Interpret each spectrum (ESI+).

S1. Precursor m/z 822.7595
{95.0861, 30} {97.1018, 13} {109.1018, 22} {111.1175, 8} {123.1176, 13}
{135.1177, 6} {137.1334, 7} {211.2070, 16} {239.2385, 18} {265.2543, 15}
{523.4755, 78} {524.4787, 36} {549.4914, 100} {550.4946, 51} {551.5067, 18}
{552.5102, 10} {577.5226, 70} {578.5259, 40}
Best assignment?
Level 3: TG 48:1 | C51H96O6 | [M+NH4]+. Retention time: 1667 s.
Annotated peaks: m/z 95.0861 C7H11+; m/z 97.1018 C7H13+; m/z 109.1018 C8H13+; m/z 111.1175 C8H15+; m/z 123.1176 C9H15+; m/z 135.1177 C10H15+; m/z 137.1334 C10H17+; m/z 211.2070 C14H27O+; m/z 239.2385 C16H31O+; m/z 265.2543 C18H33O+; m/z 523.4755 C33H63O4+; m/z 549.4914 C35H65O4+; m/z 551.5067 C35H67O4+; m/z 577.5226 C37H69O4+

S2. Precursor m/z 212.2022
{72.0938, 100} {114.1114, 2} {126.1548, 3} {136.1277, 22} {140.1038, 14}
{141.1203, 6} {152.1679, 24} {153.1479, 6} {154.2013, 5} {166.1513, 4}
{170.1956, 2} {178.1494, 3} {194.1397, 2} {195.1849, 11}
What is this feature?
Ion formula C13H26NO+; adduct and structure open. Estimated probability 0.93. Retention time: 1676 s.

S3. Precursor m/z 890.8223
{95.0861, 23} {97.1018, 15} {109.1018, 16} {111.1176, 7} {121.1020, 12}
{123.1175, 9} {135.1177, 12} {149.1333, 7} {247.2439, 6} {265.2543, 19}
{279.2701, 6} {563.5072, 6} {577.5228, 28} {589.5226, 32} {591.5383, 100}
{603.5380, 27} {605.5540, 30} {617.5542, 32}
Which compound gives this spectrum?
[M+NH4]+ of TG 53:2, C56H104O6 (rule-based lipid annotation). Sum composition; the individual chains are not resolved. Retention time: 1714 s.
Annotated peaks: m/z 95.0861 C7H11+; m/z 97.1018 C7H13+; m/z 109.1018 C8H13+; m/z 111.1176 C8H15+; m/z 121.1020 C9H13+; m/z 123.1175 C9H15+; m/z 135.1177 C10H15+; m/z 149.1333 C11H17+; m/z 247.2439 C18H31+; m/z 265.2543 C18H33O+; m/z 279.2701 C19H35O+; m/z 563.5072 C36H67O4+; m/z 577.5228 C37H69O4+; m/z 589.5226 C38H69O4+; m/z 591.5383 C38H71O4+; m/z 603.5380 C39H71O4+; m/z 605.5540 C39H73O4+; m/z 617.5542 C40H73O4+

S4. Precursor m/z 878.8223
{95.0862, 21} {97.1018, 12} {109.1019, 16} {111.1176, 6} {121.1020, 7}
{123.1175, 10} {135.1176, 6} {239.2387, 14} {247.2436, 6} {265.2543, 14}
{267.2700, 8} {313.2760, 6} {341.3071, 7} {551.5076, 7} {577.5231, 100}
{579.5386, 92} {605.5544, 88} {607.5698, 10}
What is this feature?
[M+NH4]+ of TG 52:1, C55H104O6 (rule-based lipid annotation). Only the total of carbons and double bonds is known. Retention time: 1731 s.
Annotated peaks: m/z 95.0862 C7H11+; m/z 97.1018 C7H13+; m/z 109.1019 C8H13+; m/z 111.1176 C8H15+; m/z 121.1020 C9H13+; m/z 123.1175 C9H15+; m/z 135.1176 C10H15+; m/z 239.2387 C16H31O+; m/z 247.2436 C18H31+; m/z 265.2543 C18H33O+; m/z 267.2700 C18H35O+; m/z 313.2760 C19H37O3+; m/z 341.3071 C21H41O3+; m/z 551.5076 C35H67O4+; m/z 577.5231 C37H69O4+; m/z 579.5386 C37H71O4+; m/z 605.5544 C39H73O4+; m/z 607.5698 C39H75O4+

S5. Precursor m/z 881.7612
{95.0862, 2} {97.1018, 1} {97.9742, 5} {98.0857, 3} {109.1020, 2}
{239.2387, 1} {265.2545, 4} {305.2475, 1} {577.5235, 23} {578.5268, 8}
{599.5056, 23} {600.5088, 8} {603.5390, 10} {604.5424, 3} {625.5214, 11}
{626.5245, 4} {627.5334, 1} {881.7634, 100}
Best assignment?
Likely formula C55H102O6 ([M+Na]+, ion C55H102NaO6+). Estimated probability 0.94. Retention time: 1693 s.
Annotated peaks: m/z 95.0862 C7H11+; m/z 97.1018 C7H13+; m/z 109.1020 C8H13+; m/z 239.2387 C16H31O+; m/z 265.2545 C18H33O+; m/z 305.2475 C18H34NaO2+; m/z 577.5235 C37H69O4+; m/z 603.5390 C39H71O4+; m/z 625.5214 C39H70NaO4+; m/z 881.7634 C55H102NaO6+ (precursor)

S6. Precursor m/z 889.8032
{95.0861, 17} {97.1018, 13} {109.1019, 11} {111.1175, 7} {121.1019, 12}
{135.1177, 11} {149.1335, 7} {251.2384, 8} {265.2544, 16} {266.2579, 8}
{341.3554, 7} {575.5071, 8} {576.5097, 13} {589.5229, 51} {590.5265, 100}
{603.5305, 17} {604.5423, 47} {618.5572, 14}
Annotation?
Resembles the [M+NH4]+ spectrum of TG 53:3 (m/z 888.8015); the precursor differs by +N -CH. Formula C55H101NO6, [M+NH4]+. The scaffold is a hypothesis. Retention time: 1680 s.
Annotated peaks: m/z 95.0861 C7H11+; m/z 97.1018 C7H13+; m/z 109.1019 C8H13+; m/z 111.1175 C8H15+; m/z 121.1019 C9H13+; m/z 135.1177 C10H15+; m/z 149.1335 C11H17+; m/z 251.2384 C17H31O+; m/z 265.2544 C18H33O+; m/z 575.5071 C37H67O4+; m/z 589.5229 C38H69O4+

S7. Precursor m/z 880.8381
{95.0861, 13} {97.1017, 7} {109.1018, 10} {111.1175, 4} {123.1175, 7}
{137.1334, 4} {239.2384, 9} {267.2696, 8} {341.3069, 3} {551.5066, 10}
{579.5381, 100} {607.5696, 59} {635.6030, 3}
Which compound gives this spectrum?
triacylglycerol; TG 52:0; C55H106O6; [M+NH4]+. Retention time: 1752 s.
Annotated peaks: m/z 95.0861 C7H11+; m/z 97.1017 C7H13+; m/z 109.1018 C8H13+; m/z 123.1175 C9H15+; m/z 239.2384 C16H31O+; m/z 267.2696 C18H35O+; m/z 551.5066 C35H67O4+; m/z 579.5381 C37H71O4+; m/z 607.5696 C39H75O4+

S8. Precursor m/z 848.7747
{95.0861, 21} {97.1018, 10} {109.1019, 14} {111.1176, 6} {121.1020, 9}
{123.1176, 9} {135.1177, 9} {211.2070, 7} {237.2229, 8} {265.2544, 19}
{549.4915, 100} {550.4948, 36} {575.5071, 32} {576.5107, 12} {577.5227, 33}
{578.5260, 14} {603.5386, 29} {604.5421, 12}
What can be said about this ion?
triacylglycerol; TG 50:2; C53H98O6; [M+NH4]+. Only the total of carbons and double bonds is known. Retention time: 1665 s.
Annotated peaks: m/z 95.0861 C7H11+; m/z 97.1018 C7H13+; m/z 109.1019 C8H13+; m/z 111.1176 C8H15+; m/z 121.1020 C9H13+; m/z 123.1176 C9H15+; m/z 135.1177 C10H15+; m/z 211.2070 C14H27O+; m/z 237.2229 C16H29O+; m/z 265.2544 C18H33O+; m/z 549.4915 C35H65O4+; m/z 575.5071 C37H67O4+; m/z 577.5227 C37H69O4+; m/z 603.5386 C39H71O4+

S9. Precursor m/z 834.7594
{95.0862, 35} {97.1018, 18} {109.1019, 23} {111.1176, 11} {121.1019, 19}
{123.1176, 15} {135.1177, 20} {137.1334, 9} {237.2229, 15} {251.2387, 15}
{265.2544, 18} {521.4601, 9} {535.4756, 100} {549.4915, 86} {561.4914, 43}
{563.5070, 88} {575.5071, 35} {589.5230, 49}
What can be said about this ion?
[M+NH4]+ of TG 49:2, C52H96O6 (rule-based lipid annotation). Retention time: 1653 s.
Annotated peaks: m/z 95.0862 C7H11+; m/z 97.1018 C7H13+; m/z 109.1019 C8H13+; m/z 111.1176 C8H15+; m/z 121.1019 C9H13+; m/z 123.1176 C9H15+; m/z 135.1177 C10H15+; m/z 137.1334 C10H17+; m/z 237.2229 C16H29O+; m/z 251.2387 C17H31O+; m/z 265.2544 C18H33O+; m/z 521.4601 C33H61O4+; m/z 535.4756 C34H63O4+; m/z 549.4915 C35H65O4+; m/z 561.4914 C36H65O4+; m/z 563.5070 C36H67O4+; m/z 575.5071 C37H67O4+; m/z 589.5230 C38H69O4+

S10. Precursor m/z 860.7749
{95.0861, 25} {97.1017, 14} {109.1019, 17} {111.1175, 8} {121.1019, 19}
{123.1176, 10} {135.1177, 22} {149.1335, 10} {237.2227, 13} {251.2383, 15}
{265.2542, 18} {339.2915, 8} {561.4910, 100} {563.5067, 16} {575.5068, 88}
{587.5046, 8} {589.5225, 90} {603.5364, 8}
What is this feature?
Level 3: TG 51:3 | C54H98O6 | [M+NH4]+. Sum composition; the individual chains are not resolved. Retention time: 1656 s.
Annotated peaks: m/z 95.0861 C7H11+; m/z 97.1017 C7H13+; m/z 109.1019 C8H13+; m/z 111.1175 C8H15+; m/z 121.1019 C9H13+; m/z 123.1176 C9H15+; m/z 135.1177 C10H15+; m/z 149.1335 C11H17+; m/z 237.2227 C16H29O+; m/z 251.2383 C17H31O+; m/z 265.2542 C18H33O+; m/z 339.2915 C21H39O3+; m/z 561.4910 C36H65O4+; m/z 563.5067 C36H67O4+; m/z 575.5068 C37H67O4+; m/z 589.5225 C38H69O4+; m/z 603.5364 C39H71O4+

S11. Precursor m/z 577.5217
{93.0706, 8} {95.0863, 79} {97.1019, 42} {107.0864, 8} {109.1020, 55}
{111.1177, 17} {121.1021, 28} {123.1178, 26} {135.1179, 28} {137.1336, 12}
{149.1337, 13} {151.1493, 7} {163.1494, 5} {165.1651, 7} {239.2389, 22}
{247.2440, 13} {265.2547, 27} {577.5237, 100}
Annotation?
Ion formula C37H69O4+; adduct and structure open. Estimated probability 1.00. Retention time: 1698 s.
Annotated peaks: m/z 93.0706 C7H9+; m/z 95.0863 C7H11+; m/z 97.1019 C7H13+; m/z 107.0864 C8H11+; m/z 109.1020 C8H13+; m/z 111.1177 C8H15+; m/z 121.1021 C9H13+; m/z 123.1178 C9H15+; m/z 135.1179 C10H15+; m/z 137.1336 C10H17+; m/z 149.1337 C11H17+; m/z 151.1493 C11H19+; m/z 163.1494 C12H19+; m/z 165.1651 C12H21+; m/z 239.2389 C16H31O+; m/z 247.2440 C18H31+; m/z 265.2547 C18H33O+; m/z 577.5237 C37H69O4+ (precursor)

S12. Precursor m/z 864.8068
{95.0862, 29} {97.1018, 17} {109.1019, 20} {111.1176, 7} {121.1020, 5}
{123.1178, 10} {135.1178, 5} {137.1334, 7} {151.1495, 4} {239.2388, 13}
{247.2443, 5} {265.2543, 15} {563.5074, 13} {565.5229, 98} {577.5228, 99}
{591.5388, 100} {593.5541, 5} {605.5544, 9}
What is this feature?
[M+NH4]+ of TG 51:1, C54H102O6 (rule-based lipid annotation). Retention time: 1705 s.
Annotated peaks: m/z 95.0862 C7H11+; m/z 97.1018 C7H13+; m/z 109.1019 C8H13+; m/z 111.1176 C8H15+; m/z 121.1020 C9H13+; m/z 123.1178 C9H15+; m/z 135.1178 C10H15+; m/z 137.1334 C10H17+; m/z 239.2388 C16H31O+; m/z 247.2443 C18H31+; m/z 265.2543 C18H33O+; m/z 563.5074 C36H67O4+; m/z 565.5229 C36H69O4+; m/z 577.5228 C37H69O4+; m/z 591.5388 C38H71O4+; m/z 593.5541 C38H73O4+; m/z 605.5544 C39H73O4+

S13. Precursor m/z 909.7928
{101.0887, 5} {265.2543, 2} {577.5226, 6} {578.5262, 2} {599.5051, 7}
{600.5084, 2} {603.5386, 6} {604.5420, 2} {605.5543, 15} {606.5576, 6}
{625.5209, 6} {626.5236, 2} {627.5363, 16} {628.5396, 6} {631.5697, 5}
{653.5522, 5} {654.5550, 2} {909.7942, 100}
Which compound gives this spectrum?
Likely formula C57H106O6 ([M+Na]+, ion C57H106NaO6+). Estimated probability 0.95. Retention time: 1720 s.
Annotated peaks: m/z 265.2543 C18H33O+; m/z 577.5226 C37H69O4+; m/z 603.5386 C39H71O4+; m/z 605.5543 C39H73O4+; m/z 625.5209 C39H70NaO4+; m/z 631.5697 C41H75O4+; m/z 653.5522 C41H74NaO4+; m/z 909.7942 C57H106NaO6+ (precursor)

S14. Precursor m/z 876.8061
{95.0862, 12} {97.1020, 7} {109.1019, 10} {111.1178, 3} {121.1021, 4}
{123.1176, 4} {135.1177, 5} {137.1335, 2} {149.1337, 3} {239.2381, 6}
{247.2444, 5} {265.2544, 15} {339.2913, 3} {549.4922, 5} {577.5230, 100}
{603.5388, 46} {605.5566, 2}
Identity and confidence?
Level 3: TG 52:2 | C55H102O6 | [M+NH4]+. Sum composition; the individual chains are not resolved. Retention time: 1692 s.
Annotated peaks: m/z 95.0862 C7H11+; m/z 97.1020 C7H13+; m/z 109.1019 C8H13+; m/z 121.1021 C9H13+; m/z 135.1177 C10H15+; m/z 239.2381 C16H31O+; m/z 247.2444 C18H31+; m/z 265.2544 C18H33O+; m/z 549.4922 C35H65O4+; m/z 577.5230 C37H69O4+; m/z 603.5388 C39H71O4+

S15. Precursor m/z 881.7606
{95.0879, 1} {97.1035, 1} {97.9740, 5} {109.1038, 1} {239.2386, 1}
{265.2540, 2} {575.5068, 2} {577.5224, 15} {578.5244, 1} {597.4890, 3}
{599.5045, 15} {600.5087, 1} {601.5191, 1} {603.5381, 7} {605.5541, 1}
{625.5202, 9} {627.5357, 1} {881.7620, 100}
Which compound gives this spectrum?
Likely formula C55H102O6 ([M+Na]+, ion C55H102NaO6+). Class: Glycerolipids. Estimated probability 0.94. Retention time: 1701 s.
Annotated peaks: m/z 239.2386 C16H31O+; m/z 265.2540 C18H33O+; m/z 575.5068 C37H67O4+; m/z 577.5224 C37H69O4+; m/z 597.4890 C37H66NaO4+; m/z 599.5045 C37H68NaO4+; m/z 605.5541 C39H73O4+; m/z 625.5202 C39H70NaO4+; m/z 627.5357 C39H72NaO4+; m/z 881.7620 C55H102NaO6+ (precursor)

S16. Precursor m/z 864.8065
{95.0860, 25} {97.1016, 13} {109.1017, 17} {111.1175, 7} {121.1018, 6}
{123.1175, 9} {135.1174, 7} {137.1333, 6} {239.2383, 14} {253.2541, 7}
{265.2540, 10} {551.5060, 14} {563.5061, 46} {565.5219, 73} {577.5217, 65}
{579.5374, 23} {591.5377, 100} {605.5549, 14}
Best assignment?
Level 3: TG 51:1 | C54H102O6 | [M+NH4]+. Sum composition; the individual chains are not resolved. Retention time: 1713 s.
Annotated peaks: m/z 95.0860 C7H11+; m/z 97.1016 C7H13+; m/z 109.1017 C8H13+; m/z 111.1175 C8H15+; m/z 121.1018 C9H13+; m/z 123.1175 C9H15+; m/z 135.1174 C10H15+; m/z 137.1333 C10H17+; m/z 239.2383 C16H31O+; m/z 253.2541 C17H33O+; m/z 265.2540 C18H33O+; m/z 551.5060 C35H67O4+; m/z 563.5061 C36H67O4+; m/z 565.5219 C36H69O4+; m/z 577.5217 C37H69O4+; m/z 579.5374 C37H71O4+; m/z 591.5377 C38H71O4+; m/z 605.5549 C39H73O4+

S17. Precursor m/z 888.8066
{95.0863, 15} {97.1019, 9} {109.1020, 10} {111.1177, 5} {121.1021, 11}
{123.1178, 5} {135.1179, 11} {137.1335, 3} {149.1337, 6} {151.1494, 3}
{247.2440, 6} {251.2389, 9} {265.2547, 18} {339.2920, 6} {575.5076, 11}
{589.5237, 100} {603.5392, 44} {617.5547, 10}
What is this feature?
Level 3: TG 53:3 | C56H102O6 | [M+NH4]+. Sum composition; the individual chains are not resolved. Retention time: 1681 s.
Annotated peaks: m/z 95.0863 C7H11+; m/z 97.1019 C7H13+; m/z 109.1020 C8H13+; m/z 111.1177 C8H15+; m/z 121.1021 C9H13+; m/z 123.1178 C9H15+; m/z 135.1179 C10H15+; m/z 149.1337 C11H17+; m/z 247.2440 C18H31+; m/z 251.2389 C17H31O+; m/z 265.2547 C18H33O+; m/z 339.2920 C21H39O3+; m/z 575.5076 C37H67O4+; m/z 589.5237 C38H69O4+; m/z 603.5392 C39H71O4+; m/z 617.5547 C40H73O4+

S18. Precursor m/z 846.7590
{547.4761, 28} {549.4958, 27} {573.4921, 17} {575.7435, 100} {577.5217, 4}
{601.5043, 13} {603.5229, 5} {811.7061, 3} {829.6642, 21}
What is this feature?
Level 3: TG 50:3 | C53H96O6 | [M+NH4]+. Retention time: 1647 s.
Annotated peaks: m/z 547.4761 C35H63O4+; m/z 573.4921 C37H65O4+; m/z 577.5217 C37H69O4+

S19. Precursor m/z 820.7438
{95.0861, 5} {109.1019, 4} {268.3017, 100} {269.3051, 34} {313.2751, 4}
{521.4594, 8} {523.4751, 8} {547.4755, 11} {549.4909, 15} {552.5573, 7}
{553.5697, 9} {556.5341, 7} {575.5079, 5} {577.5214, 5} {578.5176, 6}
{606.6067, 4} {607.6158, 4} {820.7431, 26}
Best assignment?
Ion formula C51H98NO6+; adduct and structure open. Estimated probability 1.00. Retention time: 1654 s.
Annotated peaks: m/z 95.0861 C7H11+; m/z 268.3017 C18H38N+; m/z 521.4594 C33H61O4+; m/z 523.4751 C33H63O4+; m/z 547.4755 C35H63O4+; m/z 549.4909 C35H65O4+; m/z 556.5341 C34H70NO4+; m/z 575.5079 C37H67O4+; m/z 577.5214 C37H69O4+; m/z 578.5176 C36H68NO4+; m/z 820.7431 C51H98NO6+ (precursor)

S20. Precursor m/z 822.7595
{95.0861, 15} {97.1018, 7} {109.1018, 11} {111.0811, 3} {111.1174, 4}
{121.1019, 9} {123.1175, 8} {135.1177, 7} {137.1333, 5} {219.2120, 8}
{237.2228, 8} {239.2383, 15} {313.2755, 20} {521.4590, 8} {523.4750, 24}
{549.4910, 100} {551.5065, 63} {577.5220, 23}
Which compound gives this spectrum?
Lipid: TG 48:1 (C51H96O6, [M+NH4]+). Retention time: 1677 s.
Annotated peaks: m/z 95.0861 C7H11+; m/z 97.1018 C7H13+; m/z 109.1018 C8H13+; m/z 121.1019 C9H13+; m/z 123.1175 C9H15+; m/z 135.1177 C10H15+; m/z 137.1333 C10H17+; m/z 219.2120 C16H27+; m/z 237.2228 C16H29O+; m/z 239.2383 C16H31O+; m/z 313.2755 C19H37O3+; m/z 521.4590 C33H61O4+; m/z 523.4750 C33H63O4+; m/z 549.4910 C35H65O4+; m/z 551.5065 C35H67O4+; m/z 577.5220 C37H69O4+

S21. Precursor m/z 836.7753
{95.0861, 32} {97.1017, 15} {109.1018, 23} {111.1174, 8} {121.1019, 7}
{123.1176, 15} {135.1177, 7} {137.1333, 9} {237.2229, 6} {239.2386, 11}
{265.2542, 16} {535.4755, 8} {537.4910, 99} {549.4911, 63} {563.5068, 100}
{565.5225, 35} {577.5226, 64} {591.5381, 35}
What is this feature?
triacylglycerol; TG 49:1; C52H98O6; [M+NH4]+. Retention time: 1678 s.
Annotated peaks: m/z 95.0861 C7H11+; m/z 97.1017 C7H13+; m/z 109.1018 C8H13+; m/z 111.1174 C8H15+; m/z 121.1019 C9H13+; m/z 123.1176 C9H15+; m/z 135.1177 C10H15+; m/z 137.1333 C10H17+; m/z 237.2229 C16H29O+; m/z 239.2386 C16H31O+; m/z 265.2542 C18H33O+; m/z 535.4755 C34H63O4+; m/z 537.4910 C34H65O4+; m/z 549.4911 C35H65O4+; m/z 563.5068 C36H67O4+; m/z 565.5225 C36H69O4+; m/z 577.5226 C37H69O4+; m/z 591.5381 C38H71O4+

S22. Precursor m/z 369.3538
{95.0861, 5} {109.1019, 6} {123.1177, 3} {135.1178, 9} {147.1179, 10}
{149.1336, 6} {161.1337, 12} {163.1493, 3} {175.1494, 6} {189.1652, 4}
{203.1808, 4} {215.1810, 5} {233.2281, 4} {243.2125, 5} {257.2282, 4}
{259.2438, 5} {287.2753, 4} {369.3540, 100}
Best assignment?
Ion formula C27H45+; adduct and structure open. Class: Steroids and steroid derivatives. Estimated probability 1.00. Retention time: 1745 s.
Annotated peaks: m/z 95.0861 C7H11+; m/z 109.1019 C8H13+; m/z 123.1177 C9H15+; m/z 135.1178 C10H15+; m/z 147.1179 C11H15+; m/z 149.1336 C11H17+; m/z 161.1337 C12H17+; m/z 163.1493 C12H19+; m/z 175.1494 C13H19+; m/z 189.1652 C14H21+; m/z 203.1808 C15H23+; m/z 215.1810 C16H23+; m/z 233.2281 C17H29+; m/z 243.2125 C18H27+; m/z 257.2282 C19H29+; m/z 259.2438 C19H31+; m/z 287.2753 C21H35+ (C6H10 lost); m/z 369.3540 C27H45+ (precursor)

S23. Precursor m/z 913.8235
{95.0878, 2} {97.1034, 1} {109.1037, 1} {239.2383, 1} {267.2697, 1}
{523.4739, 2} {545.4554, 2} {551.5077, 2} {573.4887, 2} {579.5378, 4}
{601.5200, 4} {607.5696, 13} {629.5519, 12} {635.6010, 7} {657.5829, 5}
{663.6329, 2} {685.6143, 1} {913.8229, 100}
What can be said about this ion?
Likely formula C57H110O6 ([M+Na]+, ion C57H110NaO6+). Estimated probability 0.98. Retention time: 1781 s.
Annotated peaks: m/z 239.2383 C16H31O+; m/z 267.2697 C18H35O+; m/z 551.5077 C35H67O4+; m/z 573.4887 C35H66NaO4+; m/z 601.5200 C37H70NaO4+; m/z 607.5696 C39H75O4+; m/z 629.5519 C39H74NaO4+; m/z 657.5829 C41H78NaO4+; m/z 663.6329 C43H83O4+; m/z 685.6143 C43H82NaO4+; m/z 913.8229 C57H110NaO6+ (precursor)

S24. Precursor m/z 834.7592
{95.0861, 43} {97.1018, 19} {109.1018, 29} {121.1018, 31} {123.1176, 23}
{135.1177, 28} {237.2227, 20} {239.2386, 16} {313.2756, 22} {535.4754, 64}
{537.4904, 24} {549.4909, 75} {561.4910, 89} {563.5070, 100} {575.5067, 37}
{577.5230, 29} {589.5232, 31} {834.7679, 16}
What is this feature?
[M+NH4]+ of TG 49:2, C52H96O6 (rule-based lipid annotation). Sum composition; the individual chains are not resolved. Retention time: 1662 s.
Annotated peaks: m/z 95.0861 C7H11+; m/z 97.1018 C7H13+; m/z 109.1018 C8H13+; m/z 121.1018 C9H13+; m/z 123.1176 C9H15+; m/z 135.1177 C10H15+; m/z 237.2227 C16H29O+; m/z 239.2386 C16H31O+; m/z 313.2756 C19H37O3+; m/z 535.4754 C34H63O4+; m/z 537.4904 C34H65O4+; m/z 549.4909 C35H65O4+; m/z 561.4910 C36H65O4+; m/z 563.5070 C36H67O4+; m/z 575.5067 C37H67O4+; m/z 577.5230 C37H69O4+; m/z 589.5232 C38H69O4+; m/z 834.7679 C52H100NO6+ (precursor)

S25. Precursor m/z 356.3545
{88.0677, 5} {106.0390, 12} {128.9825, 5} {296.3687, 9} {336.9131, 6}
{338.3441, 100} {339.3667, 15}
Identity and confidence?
Ion formula C22H46NO2+; adduct and structure open. Estimated probability 0.98. Retention time: 1981 s.
Annotated peaks: m/z 338.3441 C22H44NO+ (H2O lost)

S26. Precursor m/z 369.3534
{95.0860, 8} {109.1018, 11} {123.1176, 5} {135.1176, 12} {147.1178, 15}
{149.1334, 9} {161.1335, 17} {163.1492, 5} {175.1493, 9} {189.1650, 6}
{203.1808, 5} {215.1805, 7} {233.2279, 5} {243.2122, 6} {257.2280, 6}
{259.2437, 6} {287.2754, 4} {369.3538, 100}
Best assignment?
Ion formula C27H45+; adduct and structure open. Estimated probability 1.00. Retention time: 1756 s.
Annotated peaks: m/z 95.0860 C7H11+; m/z 109.1018 C8H13+; m/z 123.1176 C9H15+; m/z 135.1176 C10H15+; m/z 147.1178 C11H15+; m/z 149.1334 C11H17+; m/z 161.1335 C12H17+; m/z 163.1492 C12H19+; m/z 175.1493 C13H19+; m/z 189.1650 C14H21+; m/z 203.1808 C15H23+; m/z 215.1805 C16H23+; m/z 233.2279 C17H29+; m/z 243.2122 C18H27+; m/z 257.2280 C19H29+; m/z 259.2437 C19H31+; m/z 287.2754 C21H35+ (C6H10 lost); m/z 369.3538 C27H45+ (precursor)

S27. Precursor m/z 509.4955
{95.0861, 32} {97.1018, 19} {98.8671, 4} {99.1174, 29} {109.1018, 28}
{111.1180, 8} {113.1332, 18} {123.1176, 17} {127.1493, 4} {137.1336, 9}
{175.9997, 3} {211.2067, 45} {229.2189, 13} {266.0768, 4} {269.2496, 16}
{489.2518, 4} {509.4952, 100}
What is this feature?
Best ion formula, uncertain: C33H65O3+. Estimated probability 0.81. Retention time: 1718 s.
Annotated peaks: m/z 95.0861 C7H11+; m/z 97.1018 C7H13+; m/z 99.1174 C7H15+; m/z 109.1018 C8H13+; m/z 111.1180 C8H15+; m/z 113.1332 C8H17+; m/z 123.1176 C9H15+; m/z 127.1493 C9H19+; m/z 137.1336 C10H17+; m/z 211.2067 C14H27O+; m/z 269.2496 C17H33O2+; m/z 509.4952 C33H65O3+ (precursor)

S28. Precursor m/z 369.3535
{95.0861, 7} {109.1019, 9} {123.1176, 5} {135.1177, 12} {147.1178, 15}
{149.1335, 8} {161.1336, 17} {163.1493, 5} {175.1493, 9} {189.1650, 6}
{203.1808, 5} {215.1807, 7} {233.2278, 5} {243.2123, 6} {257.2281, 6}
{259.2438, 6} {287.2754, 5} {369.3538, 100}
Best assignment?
Ion formula C27H45+; adduct and structure open. Class: Steroids and steroid derivatives. Estimated probability 1.00. Retention time: 1715 s.
Annotated peaks: m/z 95.0861 C7H11+; m/z 109.1019 C8H13+; m/z 123.1176 C9H15+; m/z 135.1177 C10H15+; m/z 147.1178 C11H15+; m/z 149.1335 C11H17+; m/z 161.1336 C12H17+; m/z 163.1493 C12H19+; m/z 175.1493 C13H19+; m/z 189.1650 C14H21+; m/z 203.1808 C15H23+; m/z 215.1807 C16H23+; m/z 233.2278 C17H29+; m/z 243.2123 C18H27+; m/z 257.2281 C19H29+; m/z 259.2438 C19H31+; m/z 287.2754 C21H35+ (C6H10 lost); m/z 369.3538 C27H45+ (precursor)

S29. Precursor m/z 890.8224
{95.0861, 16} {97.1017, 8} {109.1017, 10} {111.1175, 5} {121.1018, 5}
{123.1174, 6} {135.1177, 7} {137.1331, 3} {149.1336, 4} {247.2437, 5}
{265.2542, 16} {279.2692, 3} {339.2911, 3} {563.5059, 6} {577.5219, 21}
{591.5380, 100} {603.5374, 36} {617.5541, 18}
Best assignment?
Lipid: TG 53:2 (C56H104O6, [M+NH4]+). Retention time: 1705 s.
Annotated peaks: m/z 95.0861 C7H11+; m/z 97.1017 C7H13+; m/z 109.1017 C8H13+; m/z 111.1175 C8H15+; m/z 121.1018 C9H13+; m/z 123.1174 C9H15+; m/z 135.1177 C10H15+; m/z 247.2437 C18H31+; m/z 265.2542 C18H33O+; m/z 563.5059 C36H67O4+; m/z 577.5219 C37H69O4+; m/z 591.5380 C38H71O4+; m/z 603.5374 C39H71O4+; m/z 617.5541 C40H73O4+

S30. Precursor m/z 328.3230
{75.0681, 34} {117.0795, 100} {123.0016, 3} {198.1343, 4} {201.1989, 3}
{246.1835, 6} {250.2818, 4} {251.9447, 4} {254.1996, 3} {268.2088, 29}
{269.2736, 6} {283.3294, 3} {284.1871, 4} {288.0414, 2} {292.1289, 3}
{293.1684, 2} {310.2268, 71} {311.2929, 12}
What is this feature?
Ion formula C20H42NO2+; adduct and structure open. Estimated probability 0.92. Retention time: 1900 s.

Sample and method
Species: Homo sapiens
Instrument: LTQ Orbitrap Velos
Material: cells
Strain: HEK293T
Treatment: viral protein orf8 plasmid
Time: 48 h
Study: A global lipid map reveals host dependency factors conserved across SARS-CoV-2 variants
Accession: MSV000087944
